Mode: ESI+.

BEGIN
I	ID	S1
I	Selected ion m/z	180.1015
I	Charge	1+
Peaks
180.102 100 "C10H14NO2+ precursor"
152.070 95 "C8H10NO2+ (loss of C2H4)"
137.047 26 "C7H7NO2+•"
165.078 23 "C9H11NO2+•"
134.060 8 "C8H8NO+ (loss of C2H6O)"
108.081 7 "C7H10N+ (loss of C3H4O2)"
120.044 5 "C7H6NO+ (loss of C3H8O)"
93.057 2
END
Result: Ion formula C10H14NO2+; adduct and structure open. (p = 1.00). tR 278 s.

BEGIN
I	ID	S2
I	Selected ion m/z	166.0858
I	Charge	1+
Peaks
166.086 100 "C9H12NO2+ precursor"
151.062 57 "C8H9NO2+•"
148.075 15 "C9H10NO+ (loss of H2O)"
122.096 11 "C8H12N+ (loss of CO2)"
107.073 4
120.080 2 "C8H10N+ (loss of CH2O2)"
150.055 2
121.088 2
138.055 1
134.060 1
END
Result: Ion formula C9H12NO2+; adduct and structure open. Likely class: Benzene and substituted derivatives. (p = 1.00). tR 255 s.

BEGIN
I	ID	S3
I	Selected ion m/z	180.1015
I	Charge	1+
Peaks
180.102 100 "C10H14NO2+ precursor"
152.070 96 "C8H10NO2+ (loss of C2H4)"
137.047 25 "C7H7NO2+•"
165.078 22 "C9H11NO2+•"
134.060 9 "C8H8NO+ (loss of C2H6O)"
108.081 7 "C7H10N+ (loss of C3H4O2)"
120.044 5 "C7H6NO+ (loss of C3H8O)"
93.057 2
END
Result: Ion formula C10H14NO2+; adduct and structure open. (p = 1.00). tR 272 s.

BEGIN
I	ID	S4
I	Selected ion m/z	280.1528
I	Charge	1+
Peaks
203.106 100 "C13H15O2+ (loss of C2H7NO2)"
263.127 35 "C15H19O4+ (loss of NH3)"
157.101 16 "C12H13+"
175.111 10 "C12H15O+"
185.096 9 "C13H13O+ (loss of C2H9NO3)"
143.085 3
217.122 3
213.091 3
145.065 3
91.054 3
101.060 2
133.101 2
END
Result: C15H22NO4+; most likely C15H18O4 as [M+NH4]+. No structure assigned. (p = 0.99). tR 247 s.

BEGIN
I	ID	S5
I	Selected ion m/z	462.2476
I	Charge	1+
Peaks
161.096 100 "C11H13O+"
119.049 76 "C8H7O+"
209.117 27 "C12H17O3+"
191.106 21 "C12H15O2+"
149.059 16 "C9H9O2+"
131.049 8 "C9H7O+"
173.096 6 "C12H13O+"
91.054 5 "C7H7+"
END
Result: C25H36NO7+; most likely C25H32O7 as [M+NH4]+. No structure assigned. (p = 0.95). tR 264 s.

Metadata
Organism: Homo sapiens
Mass spectrometer: Q Exactive
Sample: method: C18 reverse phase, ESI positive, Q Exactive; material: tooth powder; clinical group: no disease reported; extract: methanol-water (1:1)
Dataset: phase2 1000 teeth
